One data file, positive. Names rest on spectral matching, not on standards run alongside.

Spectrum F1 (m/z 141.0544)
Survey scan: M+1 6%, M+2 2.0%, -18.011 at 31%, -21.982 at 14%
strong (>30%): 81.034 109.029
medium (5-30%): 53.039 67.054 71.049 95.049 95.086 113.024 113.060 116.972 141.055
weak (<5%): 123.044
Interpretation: Likely formula C7H8O3 ([M+H]+, ion C7H9O3+). Observed at 73 s. Collision energy 60.
Fragment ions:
- 141.055 C7H9O3+ precursor
- 123.044 C7H7O2+ loss of H2O
- 113.060 C6H9O2+ loss of CO
- 113.024 C5H5O3+ loss of C2H4
- 109.029 C6H5O2+ loss of CH4O
- 95.049 C6H7O+ loss of CH2O2
- 81.034 C5H5O+ loss of C2H4O2
- 71.049 C4H7O+ loss of C3H2O2
- 67.054 C5H7+ loss of C2H2O3
- 53.039 C4H5+ loss of C3H4O3

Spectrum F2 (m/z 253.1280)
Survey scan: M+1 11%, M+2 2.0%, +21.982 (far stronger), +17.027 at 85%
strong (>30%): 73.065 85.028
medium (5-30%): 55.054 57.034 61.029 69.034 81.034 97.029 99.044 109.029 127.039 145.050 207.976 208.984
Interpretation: Likely formula C10H20O7 ([M+H]+, ion C10H21O7+). Observed at 76 s. Collision energy 60.
Fragment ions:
- 127.039 C6H7O3+ loss of C4H14O4
- 109.029 C6H5O2+ loss of C4H16O5
- 99.044 C5H7O2+ loss of C5H14O5
- 97.029 C5H5O2+ loss of C5H16O5
- 85.028 C4H5O2+ loss of C6H16O5
- 81.034 C5H5O+ loss of C5H16O6
- 73.065 C4H9O+ loss of C6H12O6
- 69.034 C4H5O+ loss of C6H16O6
- 61.029 C2H5O2+ loss of C8H16O5
- 57.034 C3H5O+ loss of C7H16O6
- 55.054 C4H7+ loss of C6H14O7

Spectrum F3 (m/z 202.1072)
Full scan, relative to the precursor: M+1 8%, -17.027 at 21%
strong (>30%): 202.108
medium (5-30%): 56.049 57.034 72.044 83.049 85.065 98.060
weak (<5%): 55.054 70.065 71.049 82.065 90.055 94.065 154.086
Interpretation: Ion formula C9H16NO4+; adduct and structure open. Observed at 78 s. Collision energy 60.
Fragment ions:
- 202.108 C9H16NO4+ precursor
- 154.086 C8H12NO2+ loss of CH4O2
- 98.060 C5H8NO+ loss of C4H8O3
- 94.065 C6H8N+ loss of C3H8O4
- 90.055 C3H8NO2+ loss of C6H8O2
- 85.065 C5H9O+ loss of C4H7NO3
- 83.049 C5H7O+ loss of C4H9NO3
- 82.065 C5H8N+ loss of C4H8O4
- 72.044 C3H6NO+ loss of C6H10O3
- 71.049 C4H7O+ loss of C5H9NO3
- 70.065 C4H8N+ loss of C5H8O4
- 57.034 C3H5O+ loss of C6H11NO3
- 56.049 C3H6N+ loss of C6H10O4
- 55.054 C4H7+ loss of C5H9NO4

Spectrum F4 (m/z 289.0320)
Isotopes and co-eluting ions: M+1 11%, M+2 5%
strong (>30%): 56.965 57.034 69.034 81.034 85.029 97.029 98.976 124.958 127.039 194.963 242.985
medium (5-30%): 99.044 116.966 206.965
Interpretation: Likely formula C9H14O8 ([M+K]+, ion C9H14KO8+). Another ion of the same compound would help confirm this. Observed at 80 s. Collision energy 60.
Fragment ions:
- 127.039 C6H7O3+ loss of C3H7KO5
- 99.044 C5H7O2+ loss of C4H7KO6
- 97.029 C5H5O2+ loss of C4H9KO6
- 85.029 C4H5O2+
- 81.034 C5H5O+
- 69.034 C4H5O+
- 57.034 C3H5O+

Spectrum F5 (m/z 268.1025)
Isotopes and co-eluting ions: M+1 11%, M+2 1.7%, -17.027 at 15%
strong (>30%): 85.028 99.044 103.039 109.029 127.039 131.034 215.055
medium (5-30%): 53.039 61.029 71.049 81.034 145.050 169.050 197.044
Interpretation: Likely formula C9H14O8 ([M+NH4]+, ion C9H18NO8+). Observed at 81 s. Collision energy 60.
Fragment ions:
- 215.055 C9H11O6+ loss of 2 H2O + NH3
- 197.044 C9H9O5+ loss of H9NO3
- 169.050 C8H9O4+ loss of CH9NO4
- 145.050 C6H9O4+ loss of C3H9NO4
- 131.034 C5H7O4+ loss of C4H11NO4
- 127.039 C6H7O3+ loss of C3H11NO5
- 109.029 C6H5O2+ loss of C3H13NO6
- 103.039 C4H7O3+ loss of C5H11NO5
- 99.044 C5H7O2+ loss of C4H11NO6
- 85.028 C4H5O2+ loss of C5H13NO6
- 81.034 C5H5O+ loss of C4H13NO7
- 71.049 C4H7O+ loss of C5H11NO7
- 61.029 C2H5O2+
- 53.039 C4H5+

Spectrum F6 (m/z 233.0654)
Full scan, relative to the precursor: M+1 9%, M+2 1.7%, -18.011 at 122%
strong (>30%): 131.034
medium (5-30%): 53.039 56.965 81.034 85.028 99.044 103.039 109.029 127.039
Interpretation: Ion formula C9H13O7+; adduct and structure open. Observed at 82 s. Collision energy 60.
Fragment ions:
- 131.034 C5H7O4+ loss of C4H6O3
- 127.039 C6H7O3+ loss of C3H6O4
- 109.029 C6H5O2+ loss of C3H8O5
- 103.039 C4H7O3+ loss of C5H6O4
- 99.044 C5H7O2+ loss of C4H6O5
- 85.028 C4H5O2+ loss of C5H8O5
- 81.034 C5H5O+ loss of C4H8O6
- 53.039 C4H5+ loss of C5H8O7

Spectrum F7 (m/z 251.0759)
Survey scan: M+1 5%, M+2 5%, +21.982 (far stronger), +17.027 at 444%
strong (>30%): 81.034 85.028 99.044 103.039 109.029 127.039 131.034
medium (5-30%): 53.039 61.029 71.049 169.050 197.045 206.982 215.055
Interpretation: Likely formula C9H14O8 ([M+H]+, ion C9H15O8+). Observed at 83 s. Collision energy 60.
Fragment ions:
- 215.055 C9H11O6+ loss of 2 H2O
- 197.045 C9H9O5+ loss of 3 H2O
- 169.050 C8H9O4+ loss of CH6O4
- 131.034 C5H7O4+ loss of C4H8O4
- 127.039 C6H7O3+ loss of C3H8O5
- 109.029 C6H5O2+ loss of C3H10O6
- 103.039 C4H7O3+ loss of C5H8O5
- 99.044 C5H7O2+ loss of C4H8O6
- 85.028 C4H5O2+ loss of C5H10O6
- 81.034 C5H5O+ loss of C4H10O7
- 71.049 C4H7O+ loss of C5H8O7
- 61.029 C2H5O2+ loss of C7H10O6
- 53.039 C4H5+ loss of C5H10O8

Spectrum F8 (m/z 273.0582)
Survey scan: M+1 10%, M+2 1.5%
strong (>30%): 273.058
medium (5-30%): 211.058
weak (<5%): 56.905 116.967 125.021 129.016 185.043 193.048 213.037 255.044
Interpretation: Likely formula C9H14O8 ([M+Na]+, ion C9H14NaO8+). Observed at 85 s. Collision energy 60.
Fragment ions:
- 273.058 C9H14NaO8+ precursor
- 213.037 C7H10NaO6+ loss of C2H4O2
- 211.058 C8H12NaO5+ loss of CH2O3
- 193.048 C8H10NaO4+ loss of CH4O4
- 185.043 C6H10NaO5+ loss of C3H4O3
- 129.016 C3H6NaO4+ loss of C6H8O4
- 125.021 C4H6NaO3+ loss of C5H8O5

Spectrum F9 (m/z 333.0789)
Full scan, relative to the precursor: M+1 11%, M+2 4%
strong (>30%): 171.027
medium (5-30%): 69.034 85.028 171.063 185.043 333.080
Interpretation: Likely formula C11H18O10 ([M+Na]+, ion C11H18NaO10+). Observed at 85 s. Collision energy 60.
Fragment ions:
- 333.080 C11H18NaO10+ precursor
- 185.043 C6H10NaO5+ loss of C5H8O5
- 171.063 C6H12NaO4+ loss of C5H6O6
- 171.027 C5H8NaO5+ loss of C6H10O5
- 85.028 C4H5O2+
- 69.034 C4H5O+

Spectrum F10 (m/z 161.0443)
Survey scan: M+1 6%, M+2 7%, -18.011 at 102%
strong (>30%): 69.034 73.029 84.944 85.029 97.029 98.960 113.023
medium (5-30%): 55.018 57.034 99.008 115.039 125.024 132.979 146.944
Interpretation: Ion formula C6H9O5+; adduct and structure open. Observed at 87 s. Collision energy 60.
Fragment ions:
- 125.024 C6H5O3+ loss of 2 H2O
- 115.039 C5H7O3+ loss of CH2O2
- 113.023 C5H5O3+ loss of CH4O2
- 99.008 C4H3O3+ loss of C2H6O2
- 97.029 C5H5O2+ loss of CH2O2 + H2O
- 85.029 C4H5O2+ loss of C2H4O3
- 73.029 C3H5O2+ loss of C3H4O3
- 69.034 C4H5O+ loss of C2H4O4
- 57.034 C3H5O+ loss of C3H4O4
- 55.018 C3H3O+ loss of C3H6O4

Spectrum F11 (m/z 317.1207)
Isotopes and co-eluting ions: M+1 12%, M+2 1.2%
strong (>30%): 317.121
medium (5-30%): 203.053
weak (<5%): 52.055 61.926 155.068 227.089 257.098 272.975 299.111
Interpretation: Likely formula C12H22O8 ([M+Na]+, ion C12H22NaO8+). Observed at 104 s. Collision energy 60.
Fragment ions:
- 317.121 C12H22NaO8+ precursor
- 299.111 C12H20NaO7+ loss of H2O
- 227.089 C9H16NaO5+ loss of C3H6O3
- 203.053 C6H12NaO6+ loss of C6H10O2
- 155.068 C6H12NaO3+ loss of C6H10O5

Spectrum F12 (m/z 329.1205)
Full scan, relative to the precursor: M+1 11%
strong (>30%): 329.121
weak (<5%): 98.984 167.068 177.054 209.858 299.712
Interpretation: No annotation. Observed at 115 s. Collision energy 60.

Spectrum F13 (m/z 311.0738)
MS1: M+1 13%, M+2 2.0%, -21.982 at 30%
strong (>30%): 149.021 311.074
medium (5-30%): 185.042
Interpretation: Likely formula C12H16O8 ([M+Na]+, ion C12H16NaO8+). Class: Organooxygen compounds. Observed at 138 s. Collision energy 60.
Chance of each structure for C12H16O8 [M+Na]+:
- Cc1occc(=O)c1OC1OC(CO)C(O)C(O)C1O 0.11
- none of these 0.89
Fragment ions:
- 311.074 C12H16NaO8+ precursor
- 185.042 C6H10NaO5+ loss of C6H6O3
- 149.021 C6H6NaO3+ loss of C6H10O5

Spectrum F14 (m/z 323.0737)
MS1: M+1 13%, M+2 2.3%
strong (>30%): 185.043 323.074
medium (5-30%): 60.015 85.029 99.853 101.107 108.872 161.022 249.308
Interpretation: Likely formula C13H16O8 ([M+Na]+, ion C13H16NaO8+). Observed at 150 s. Collision energy 60.
Chance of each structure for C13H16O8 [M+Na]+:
- 1-(4-Hydroxybenzoyl)glucose, O=C(OC1OC(CO)C(O)C(O)C1O)c1ccc(O)cc1 0.04
- Benzoic acid + 1O, O-Hex, O=C(O)c1ccccc1OC1OC(CO)C(O)C(O)C1O 0.04
- glucosyl salicylate, O=C(OC1OC(CO)C(O)C(O)C1O)c1ccccc1O 0.03
- none of these 0.89
Fragment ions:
- 323.074 C13H16NaO8+ precursor
- 185.043 C6H10NaO5+ loss of C7H6O3
- 161.022 C7H6NaO3+ loss of C6H10O5
- 85.029 C4H5O2+

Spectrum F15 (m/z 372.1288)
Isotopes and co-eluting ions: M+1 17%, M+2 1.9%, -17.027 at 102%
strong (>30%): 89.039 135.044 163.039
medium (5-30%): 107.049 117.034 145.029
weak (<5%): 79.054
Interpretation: Likely formula C16H18O9 ([M+NH4]+, ion C16H22NO9+). Observed at 165 s. Collision energy 60.
Chance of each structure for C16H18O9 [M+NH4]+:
- Chlorogenic Acid, O=C(C=Cc1ccc(O)c(O)c1)OC1CC(O)(C(=O)O)CC(O)C1O 0.10
- none of these 0.90
Fragment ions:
- 163.039 C9H7O3+
- 145.029 C9H5O2+
- 135.044 C8H7O2+
- 117.034 C8H5O+
- 107.049 C7H7O+
- 89.039 C7H5+
- 79.054 C6H7+

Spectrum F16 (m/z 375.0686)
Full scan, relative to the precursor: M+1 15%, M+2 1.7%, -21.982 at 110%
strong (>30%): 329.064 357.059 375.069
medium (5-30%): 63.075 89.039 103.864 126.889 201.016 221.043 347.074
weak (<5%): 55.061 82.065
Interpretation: Likely formula C16H16O9 ([M+Na]+, ion C16H16NaO9+). Observed at 166 s. Collision energy 60.
Chance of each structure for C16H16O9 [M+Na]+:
- Chlorogenoquinone (Not validated), O=C(C=CC1=CC(=O)C(=O)C=C1)OC1CC(O)(C(=O)O)CC(O)C1O 0.36
- none of these 0.64
Fragment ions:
- 375.069 C16H16NaO9+ precursor
- 357.059 C16H14NaO8+ loss of H2O
- 347.074 C15H16NaO8+ loss of CO
- 329.064 C15H14NaO7+ loss of CH2O2
- 221.043 C9H10NaO5+ loss of C7H6O4
- 201.016 C9H6NaO4+ loss of C7H10O5
- 89.039 C7H5+

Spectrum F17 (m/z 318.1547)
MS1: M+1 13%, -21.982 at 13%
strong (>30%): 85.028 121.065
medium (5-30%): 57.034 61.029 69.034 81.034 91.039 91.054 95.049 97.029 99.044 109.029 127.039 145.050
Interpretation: [M+NH4]+, C14H20O7, OCC1OC(OCCc2ccc(O)cc2)C(O)C(O)C1O, Salidroside [level 2] The spectrum does not separate it from 2-[4-(2-hydroxyethyl)phenoxy]-6-(hydroxymethyl)oxane-3,4,5-triol (OCCc1ccc(OC2OC(CO)C(O)C(O)C2O)cc1). Observed at 168 s. Collision energy 60.
Fragment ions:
- 145.050 C6H9O4+ loss of C8H15NO3
- 127.039 C6H7O3+ loss of C8H17NO4
- 121.065 C8H9O+ loss of C6H15NO6
- 109.029 C6H5O2+
- 99.044 C5H7O2+
- 97.029 C5H5O2+
- 91.039 C3H7O3+
- 85.028 C4H5O2+
- 81.034 C5H5O+
- 69.034 C4H5O+
- 61.029 C2H5O2+
- 57.034 C3H5O+

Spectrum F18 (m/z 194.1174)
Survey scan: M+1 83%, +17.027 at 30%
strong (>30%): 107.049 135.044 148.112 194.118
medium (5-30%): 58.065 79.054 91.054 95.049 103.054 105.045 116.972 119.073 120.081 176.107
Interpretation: Level 3: C11H15NO2 | [M+H]+ | CCCNC(C(=O)O)c1ccccc1 or isomer. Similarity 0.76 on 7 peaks. Observed at 170 s. Collision energy 60.
Fragment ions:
- 194.118 C11H16NO2+ precursor
- 148.112 C10H14N+ loss of CH2O2
- 135.044 C8H7O2+ loss of C3H9N
- 107.049 C7H7O+ loss of C4H9NO
- 95.049 C6H7O+ loss of C5H9NO
- 79.054 C6H7+ loss of C5H9NO2
- 58.065 C3H8N+ loss of C8H8O2

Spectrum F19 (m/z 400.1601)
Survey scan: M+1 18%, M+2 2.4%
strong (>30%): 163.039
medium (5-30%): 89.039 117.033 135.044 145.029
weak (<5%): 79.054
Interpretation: Likely formula C18H22O9 ([M+NH4]+, ion C18H26NO9+). Class: Cinnamic acids and derivatives. Observed at 170 s. Collision energy 60.
Chance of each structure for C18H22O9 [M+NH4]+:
- Ethyl chlorogenate, CCOC(=O)C1(O)CC(O)C(O)C(OC(=O)C=Cc2ccc(O)c(O)c2)C1 0.17
- CC1(C)OCC(C(CC(O)C(=O)O)OC(=O)C=Cc2ccc(O)c(O)c2)O1 0.04
- CCOC(=O)OC1(OC(=O)C=Cc2ccc(O)c(O)c2)CCC(O)(O)CC1 0.04
- Ethyl 4-O-caffeoylquinate, CCOC(=O)C1(O)CC(O)C(OC(=O)C=Cc2ccc(O)c(O)c2)C(O)C1 0.03
- none of these 0.72
Fragment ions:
- 163.039 C9H7O3+
- 145.029 C9H5O2+
- 135.044 C8H7O2+
- 117.033 C8H5O+
- 89.039 C7H5+
- 79.054 C6H7+

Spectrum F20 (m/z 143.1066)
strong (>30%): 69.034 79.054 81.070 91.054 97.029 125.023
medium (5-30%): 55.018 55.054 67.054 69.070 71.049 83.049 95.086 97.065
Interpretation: Likely formula C8H14O2 ([M+H]+, ion C8H15O2+). Observed at 172 s. Collision energy 60.
Fragment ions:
- 97.065 C6H9O+ loss of C2H6O
- 95.086 C7H11+ loss of CH4O2
- 91.054 C7H7+ loss of CH8O2
- 83.049 C5H7O+ loss of C3H8O
- 81.070 C6H9+ loss of C2H6O2
- 79.054 C6H7+ loss of C2H8O2
- 71.049 C4H7O+ loss of C4H8O
- 69.070 C5H9+ loss of C3H6O2
- 69.034 C4H5O+ loss of C4H10O
- 67.054 C5H7+ loss of C3H8O2
- 55.054 C4H7+ loss of C4H8O2
- 55.018 C3H3O+ loss of C5H12O

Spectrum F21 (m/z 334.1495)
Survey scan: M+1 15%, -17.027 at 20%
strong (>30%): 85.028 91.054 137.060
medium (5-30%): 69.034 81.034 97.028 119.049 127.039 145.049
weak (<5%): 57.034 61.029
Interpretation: Likely formula C14H20O8 ([M+NH4]+, ion C14H24NO8+). Class: Organooxygen compounds. Observed at 173 s. Collision energy 60.
Chance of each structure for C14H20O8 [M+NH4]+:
- 2-Hydroxy-4-(2-hydroxyethyl)phenyl-beta-D-glucopyranoside, OCCc1ccc(OC2OC(CO)C(O)C(O)C2O)c(O)c1 0.20
- Cimidahurinine, OCCc1ccc(O)c(OC2OC(CO)C(O)C(O)C2O)c1 0.09
- none of these 0.71
Fragment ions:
- 145.049 C6H9O4+ loss of C8H15NO4
- 137.060 C8H9O2+ loss of C6H15NO6
- 127.039 C6H7O3+
- 119.049 C8H7O+
- 97.028 C5H5O2+
- 91.054 C7H7+
- 85.028 C4H5O2+
- 81.034 C5H5O+
- 69.034 C4H5O+
- 61.029 C2H5O2+
- 57.034 C3H5O+

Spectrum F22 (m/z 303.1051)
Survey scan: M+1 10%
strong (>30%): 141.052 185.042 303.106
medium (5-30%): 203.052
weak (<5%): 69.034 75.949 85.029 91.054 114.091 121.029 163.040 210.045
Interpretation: Likely formula C11H20O8 ([M+Na]+, ion C11H20NaO8+). Observed at 174 s. Collision energy 60.
Fragment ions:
- 303.106 C11H20NaO8+ precursor
- 203.052 C6H12NaO6+ loss of C5H8O2
- 185.042 C6H10NaO5+ loss of C5H10O3
- 163.040 C9H7O3+ loss of C2H13NaO5
- 141.052 C5H10NaO3+ loss of C6H10O5
- 121.029 C7H5O2+ loss of C4H15NaO6
- 91.054 C7H7+
- 85.029 C4H5O2+
- 69.034 C4H5O+

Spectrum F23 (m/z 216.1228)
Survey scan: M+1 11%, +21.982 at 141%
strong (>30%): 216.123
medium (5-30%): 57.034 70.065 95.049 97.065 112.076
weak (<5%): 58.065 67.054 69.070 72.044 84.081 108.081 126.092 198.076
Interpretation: Likely formula C10H17NO4 ([M+H]+, ion C10H18NO4+). Observed at 176 s. Collision energy 60.
Fragment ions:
- 216.123 C10H18NO4+ precursor
- 126.092 C7H12NO+ loss of C3H6O3
- 112.076 C6H10NO+ loss of C4H8O3
- 108.081 C7H10N+ loss of C3H8O4
- 97.065 C6H9O+ loss of C4H9NO3
- 95.049 C6H7O+ loss of C4H11NO3
- 84.081 C5H10N+ loss of C5H8O4
- 72.044 C3H6NO+ loss of C7H12O3
- 70.065 C4H8N+ loss of C6H10O4
- 69.070 C5H9+ loss of C5H9NO4
- 67.054 C5H7+ loss of C5H11NO4
- 58.065 C3H8N+ loss of C7H10O4
- 57.034 C3H5O+ loss of C7H13NO3

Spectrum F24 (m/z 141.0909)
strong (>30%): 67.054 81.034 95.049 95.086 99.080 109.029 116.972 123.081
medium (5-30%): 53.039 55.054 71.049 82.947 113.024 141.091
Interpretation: Likely formula C8H12O2 ([M+H]+, ion C8H13O2+). Observed at 185 s. Collision energy 60.
Fragment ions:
- 141.091 C8H13O2+ precursor
- 123.081 C8H11O+ loss of H2O
- 99.080 C6H11O+ loss of C2H2O
- 95.086 C7H11+ loss of CH2O2
- 95.049 C6H7O+ loss of C2H6O
- 81.034 C5H5O+ loss of C3H8O
- 71.049 C4H7O+ loss of C4H6O
- 67.054 C5H7+ loss of C3H6O2
- 55.054 C4H7+ loss of C4H6O2
- 53.039 C4H5+ loss of C4H8O2

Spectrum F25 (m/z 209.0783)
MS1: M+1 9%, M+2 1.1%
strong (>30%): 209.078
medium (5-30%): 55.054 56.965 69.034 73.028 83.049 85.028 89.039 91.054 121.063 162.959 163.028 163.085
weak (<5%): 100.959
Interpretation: Ion formula C9H14NaO4+; adduct and structure open. Another ion of the same compound would help confirm this. Observed at 187 s. Collision energy 60.
Fragment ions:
- 209.078 C9H14NaO4+ precursor
- 121.063 C6H10NaO+ loss of C3H4O3
- 91.054 C7H7+ loss of C2H7NaO4
- 89.039 C7H5+ loss of C2H9NaO4
- 85.028 C4H5O2+ loss of C5H9NaO2
- 83.049 C5H7O+ loss of C4H7NaO3
- 73.028 C3H5O2+ loss of C6H9NaO2
- 69.034 C4H5O+ loss of C5H9NaO3
- 55.054 C4H7+ loss of C5H7NaO4

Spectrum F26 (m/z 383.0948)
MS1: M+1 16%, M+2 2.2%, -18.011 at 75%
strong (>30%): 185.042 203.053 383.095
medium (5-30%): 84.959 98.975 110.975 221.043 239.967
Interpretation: Likely formula C15H20O10 ([M+Na]+, ion C15H20NaO10+). Observed at 196 s. Collision energy 60.
Chance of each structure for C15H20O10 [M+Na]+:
- O=C(O)C(Cc1ccc(O)c(O)c1)OC1OC(CO)C(O)C(O)C1O 0.11
- none of these 0.89
Fragment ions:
- 383.095 C15H20NaO10+ precursor
- 221.043 C9H10NaO5+ loss of C6H10O5
- 203.053 C6H12NaO6+ loss of C9H8O4
- 185.042 C6H10NaO5+ loss of C9H10O5

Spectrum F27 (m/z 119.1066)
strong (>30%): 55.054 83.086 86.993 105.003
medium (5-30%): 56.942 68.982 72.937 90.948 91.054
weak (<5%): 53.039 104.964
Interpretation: Likely formula C6H14O2 ([M+H]+, ion C6H15O2+). Observed at 198 s. Collision energy 60.
Chance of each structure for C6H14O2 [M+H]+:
- 1,6-hexanediol, OCCCCCCO 0.23
- 1,5-Hexanediol, CC(O)CCCCO 0.08
- 1,2-Hexanediol, CCCCC(O)CO 0.03
- 2,5-Hexanediol, CC(O)CCC(C)O 0.03
- none of these 0.63
Fragment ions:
- 83.086 C6H11+ loss of 2 H2O
- 55.054 C4H7+ loss of C2H8O2
- 53.039 C4H5+ loss of C2H10O2

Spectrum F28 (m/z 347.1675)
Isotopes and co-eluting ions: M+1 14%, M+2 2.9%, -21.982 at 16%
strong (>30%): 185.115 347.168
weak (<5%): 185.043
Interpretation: Ion formula C14H28NaO8+; adduct and structure open. Observed at 201 s. Collision energy 60.
Fragment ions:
- 347.168 C14H28NaO8+ precursor
- 185.115 C8H18NaO3+ loss of C6H10O5
- 185.043 C6H10NaO5+ loss of C8H18O3

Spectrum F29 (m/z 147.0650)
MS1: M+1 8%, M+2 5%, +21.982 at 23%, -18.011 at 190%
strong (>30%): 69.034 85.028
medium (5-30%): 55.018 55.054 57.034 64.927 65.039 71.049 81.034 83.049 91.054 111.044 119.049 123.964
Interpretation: Ion formula C6H11O4+; adduct and structure open. Class: Organooxygen compounds. Observed at 204 s. Collision energy 60.
Fragment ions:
- 111.044 C6H7O2+ loss of 2 H2O
- 85.028 C4H5O2+ loss of C2H6O2
- 83.049 C5H7O+ loss of CH2O2 + H2O
- 81.034 C5H5O+ loss of CH6O3
- 71.049 C4H7O+ loss of C2H4O3
- 69.034 C4H5O+ loss of C2H6O3
- 65.039 C5H5+ loss of CH6O4
- 57.034 C3H5O+ loss of C3H6O3
- 55.054 C4H7+ loss of C2H4O4
- 55.018 C3H3O+ loss of C3H8O3

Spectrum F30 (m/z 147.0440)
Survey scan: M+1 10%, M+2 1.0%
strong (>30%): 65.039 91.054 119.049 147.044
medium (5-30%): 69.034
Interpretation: Ion formula C9H7O2+; adduct and structure open. Possibly formed in the source. Observed at 208 s. Collision energy 60.
Fragment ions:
- 147.044 C9H7O2+ precursor
- 119.049 C8H7O+ loss of CO
- 91.054 C7H7+ loss of C2O2
- 65.039 C5H5+ loss of C4H2O2

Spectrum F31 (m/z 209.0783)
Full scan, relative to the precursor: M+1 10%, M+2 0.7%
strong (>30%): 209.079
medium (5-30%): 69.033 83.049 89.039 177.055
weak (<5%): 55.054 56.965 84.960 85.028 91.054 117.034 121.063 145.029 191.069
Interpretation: Likely formula C9H14O4 ([M+Na]+, ion C9H14NaO4+). Another ion of the same compound would help confirm this. Observed at 215 s. Collision energy 60.
Fragment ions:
- 209.079 C9H14NaO4+ precursor
- 121.063 C6H10NaO+ loss of C3H4O3
- 117.034 C8H5O+ loss of CH9NaO3
- 91.054 C7H7+ loss of C2H7NaO4
- 89.039 C7H5+ loss of C2H9NaO4
- 85.028 C4H5O2+ loss of C5H9NaO2
- 83.049 C5H7O+ loss of C4H7NaO3
- 69.033 C4H5O+ loss of C5H9NaO3
- 55.054 C4H7+ loss of C5H7NaO4

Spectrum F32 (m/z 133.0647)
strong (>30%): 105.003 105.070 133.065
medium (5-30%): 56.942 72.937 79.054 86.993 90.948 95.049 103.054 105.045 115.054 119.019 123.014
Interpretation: Ion formula C9H9O+; adduct and structure open. Observed at 217 s. Collision energy 60.
Chance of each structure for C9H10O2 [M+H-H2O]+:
- p-Coumaryl alcohol, OCC=Cc1ccc(O)cc1 0.11
- 3,4-dihydro-2H-1-benzopyran-4-ol, OC1CCOc2ccccc21 0.03
- none of these 0.86
Fragment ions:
- 133.065 C9H9O+ precursor
- 115.054 C9H7+ loss of H2O
- 105.070 C8H9+ loss of CO
- 103.054 C8H7+ loss of CH2O
- 95.049 C6H7O+ loss of C3H2
- 79.054 C6H7+ loss of C3H2O

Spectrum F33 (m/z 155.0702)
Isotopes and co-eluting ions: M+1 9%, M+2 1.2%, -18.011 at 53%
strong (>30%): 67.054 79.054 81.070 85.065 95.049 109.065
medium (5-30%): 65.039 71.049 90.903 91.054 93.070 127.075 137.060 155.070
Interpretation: Ion formula C8H11O3+; adduct and structure open. Observed at 218 s. Collision energy 60.
Fragment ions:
- 155.070 C8H11O3+ precursor
- 137.060 C8H9O2+ loss of H2O
- 127.075 C7H11O2+ loss of CO
- 109.065 C7H9O+ loss of CH2O2
- 95.049 C6H7O+ loss of C2H4O2
- 93.070 C7H9+ loss of CH2O3
- 91.054 C7H7+ loss of CH2O2 + H2O
- 85.065 C5H9O+ loss of C3H2O2
- 81.070 C6H9+ loss of C2H2O3
- 79.054 C6H7+ loss of C2H4O3
- 71.049 C4H7O+ loss of C4H4O2
- 67.054 C5H7+ loss of C3H4O3
- 65.039 C5H5+ loss of C3H6O3

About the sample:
Source: Cormus domestica
MS platform: Thermo Q Exactive Orbitrap
Extract: ethanol:water 4:1
Time: T2 (ripening stage 2)
Material: fruit
Method: positive mode, data-dependent top5 MS2
Run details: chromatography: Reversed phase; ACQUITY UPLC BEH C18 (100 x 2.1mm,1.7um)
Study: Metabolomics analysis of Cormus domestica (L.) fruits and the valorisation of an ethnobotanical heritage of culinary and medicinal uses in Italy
